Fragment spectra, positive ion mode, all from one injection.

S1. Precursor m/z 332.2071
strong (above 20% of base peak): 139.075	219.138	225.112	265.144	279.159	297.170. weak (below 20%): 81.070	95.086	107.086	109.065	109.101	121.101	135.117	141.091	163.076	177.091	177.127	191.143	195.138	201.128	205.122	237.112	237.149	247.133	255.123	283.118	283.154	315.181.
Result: C16H30NO6+; most likely C16H26O6 as [M+NH4]+. No structure assigned. Confidence 1.00. Elutes at 443 s.
Assigned peaks: 315.181 = C16H27O6+; 297.170 = C16H25O5+; 283.154 = C15H23O5+; 279.159 = C16H23O4+; 265.144 = C15H21O4+; 255.123 = C13H19O5+; 247.133 = C15H19O3+; 237.149 = C14H21O3+; 237.112 = C13H17O4+; 219.138 = C14H19O2+; 205.122 = C13H17O2+; 201.128 = C14H17O+; 195.138 = C12H19O2+; 191.143 = C13H19O+; 177.127 = C12H17O+; 177.091 = C11H13O2+; 163.076 = C10H11O2+; 141.091 = C8H13O2+; 139.075 = C8H11O2+; 135.117 = C10H15+; 121.101 = C9H13+; 109.101 = C8H13+; 109.065 = C7H9O+; 107.086 = C8H11+; 95.086 = C7H11+; 81.070 = C6H9+

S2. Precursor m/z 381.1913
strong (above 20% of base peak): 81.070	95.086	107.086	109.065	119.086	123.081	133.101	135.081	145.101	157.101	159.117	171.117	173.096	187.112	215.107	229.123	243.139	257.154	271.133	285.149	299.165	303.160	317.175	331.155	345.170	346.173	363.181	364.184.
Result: Not annotated. Elutes at 444 s.

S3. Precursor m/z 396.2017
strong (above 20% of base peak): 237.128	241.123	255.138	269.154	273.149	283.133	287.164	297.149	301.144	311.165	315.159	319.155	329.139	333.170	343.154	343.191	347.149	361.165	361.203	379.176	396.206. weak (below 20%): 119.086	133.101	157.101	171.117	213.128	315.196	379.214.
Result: C20H30NO7+; most likely C20H26O7 as [M+NH4]+. No structure assigned. Confidence 0.95. Elutes at 445 s.
Assigned peaks: 396.206 = C20H30NO7+ (precursor); 379.176 = C20H27O7+; 361.165 = C20H25O6+; 347.149 = C19H23O6+; 343.154 = C20H23O5+; 333.170 = C19H25O5+; 329.139 = C19H21O5+; 319.155 = C18H23O5+; 315.159 = C19H23O4+; 301.144 = C18H21O4+; 297.149 = C19H21O3+; 287.164 = C18H23O3+; 283.133 = C18H19O3+; 273.149 = C17H21O3+; 269.154 = C18H21O2+; 255.138 = C17H19O2+; 237.128 = C17H17O+; 213.128 = C15H17O+; 171.117 = C13H15+; 157.101 = C12H13+; 133.101 = C10H13+; 119.086 = C9H11+

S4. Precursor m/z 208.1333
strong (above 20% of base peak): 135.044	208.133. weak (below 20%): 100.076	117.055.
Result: Ion formula C12H18NO2+; adduct and structure open. Class: Benzene and substituted derivatives. Confidence 1.00. Elutes at 445 s.
Assigned peaks: 208.133 = C12H18NO2+ (precursor); 135.044 = C8H7O2+; 100.076 = C5H10NO+

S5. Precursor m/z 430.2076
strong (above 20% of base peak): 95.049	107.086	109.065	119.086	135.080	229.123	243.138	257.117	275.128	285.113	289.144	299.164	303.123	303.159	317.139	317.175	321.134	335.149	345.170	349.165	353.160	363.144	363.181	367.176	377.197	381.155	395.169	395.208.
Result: C20H32NO9+; most likely C20H28O9 as [M+NH4]+. No structure assigned. Confidence 0.94. Elutes at 446 s.
Assigned peaks: 381.155 = C19H25O8+; 367.176 = C19H27O7+; 363.144 = C19H23O7+; 353.160 = C18H25O7+; 349.165 = C19H25O6+; 335.149 = C18H23O6+; 321.134 = C17H21O6+; 317.175 = C19H25O4+; 317.139 = C18H21O5+; 303.159 = C18H23O4+; 303.123 = C17H19O5+; 299.164 = C19H23O3+; 289.144 = C17H21O4+; 285.113 = C17H17O4+; 229.123 = C15H17O2+; 135.080 = C9H11O+; 119.086 = C9H11+; 109.065 = C7H9O+; 107.086 = C8H11+; 95.049 = C6H7O+

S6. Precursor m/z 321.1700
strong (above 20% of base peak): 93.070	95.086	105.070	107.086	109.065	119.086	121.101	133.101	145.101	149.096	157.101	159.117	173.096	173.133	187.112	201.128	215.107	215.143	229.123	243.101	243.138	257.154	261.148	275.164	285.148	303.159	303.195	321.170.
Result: Ion formula C18H25O5+; adduct and structure open. Confidence 1.00. Elutes at 446 s.
Assigned peaks: 321.170 = C18H25O5+ (precursor); 303.159 = C18H23O4+; 285.148 = C18H21O3+; 275.164 = C17H23O3+; 261.148 = C16H21O3+; 257.154 = C17H21O2+; 243.138 = C16H19O2+; 243.101 = C15H15O3+; 229.123 = C15H17O2+; 215.143 = C15H19O+; 215.107 = C14H15O2+; 201.128 = C14H17O+; 187.112 = C13H15O+; 173.133 = C13H17+; 173.096 = C12H13O+; 159.117 = C12H15+; 157.101 = C12H13+; 149.096 = C10H13O+; 145.101 = C11H13+; 133.101 = C10H13+; 121.101 = C9H13+; 119.086 = C9H11+; 109.065 = C7H9O+; 107.086 = C8H11+; 105.070 = C8H9+; 95.086 = C7H11+; 93.070 = C7H9+

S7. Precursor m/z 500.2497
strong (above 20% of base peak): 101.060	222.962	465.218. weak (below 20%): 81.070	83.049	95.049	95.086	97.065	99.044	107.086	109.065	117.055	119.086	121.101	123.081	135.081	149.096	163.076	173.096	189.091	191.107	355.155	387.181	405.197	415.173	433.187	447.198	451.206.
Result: C24H38NO10+; most likely C24H34O10 as [M+NH4]+. No structure assigned. Confidence 0.95. Elutes at 446 s.
Assigned peaks: 433.187 = C23H29O8+; 387.181 = C22H27O6+; 355.155 = C21H23O5+; 191.107 = C12H15O2+; 189.091 = C12H13O2+; 173.096 = C12H13O+; 163.076 = C10H11O2+; 149.096 = C10H13O+; 135.081 = C9H11O+; 123.081 = C8H11O+; 121.101 = C9H13+; 119.086 = C9H11+; 117.055 = C5H9O3+; 109.065 = C7H9O+; 107.086 = C8H11+; 101.060 = C5H9O2+; 99.044 = C5H7O2+; 97.065 = C6H9O+; 95.086 = C7H11+; 95.049 = C6H7O+; 83.049 = C5H7O+; 81.070 = C6H9+

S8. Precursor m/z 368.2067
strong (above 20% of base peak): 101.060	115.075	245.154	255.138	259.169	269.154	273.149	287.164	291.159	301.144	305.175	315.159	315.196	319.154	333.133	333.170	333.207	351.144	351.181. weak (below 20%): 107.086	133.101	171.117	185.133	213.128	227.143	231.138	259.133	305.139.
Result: C19H30NO6+; most likely C19H26O6 as [M+NH4]+. No structure assigned. Confidence 0.98. Elutes at 448 s.
Assigned peaks: 351.181 = C19H27O6+; 333.170 = C19H25O5+; 319.154 = C18H23O5+; 315.159 = C19H23O4+; 305.175 = C18H25O4+; 305.139 = C17H21O5+; 301.144 = C18H21O4+; 291.159 = C17H23O4+; 287.164 = C18H23O3+; 273.149 = C17H21O3+; 269.154 = C18H21O2+; 259.169 = C17H23O2+; 259.133 = C16H19O3+; 255.138 = C17H19O2+; 245.154 = C16H21O2+; 231.138 = C15H19O2+; 227.143 = C16H19O+; 185.133 = C14H17+; 171.117 = C13H15+; 133.101 = C10H13+; 115.075 = C6H11O2+; 107.086 = C8H11+; 101.060 = C5H9O2+

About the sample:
Source given for the study: environmental samples
Acquired on: Q Exactive
Study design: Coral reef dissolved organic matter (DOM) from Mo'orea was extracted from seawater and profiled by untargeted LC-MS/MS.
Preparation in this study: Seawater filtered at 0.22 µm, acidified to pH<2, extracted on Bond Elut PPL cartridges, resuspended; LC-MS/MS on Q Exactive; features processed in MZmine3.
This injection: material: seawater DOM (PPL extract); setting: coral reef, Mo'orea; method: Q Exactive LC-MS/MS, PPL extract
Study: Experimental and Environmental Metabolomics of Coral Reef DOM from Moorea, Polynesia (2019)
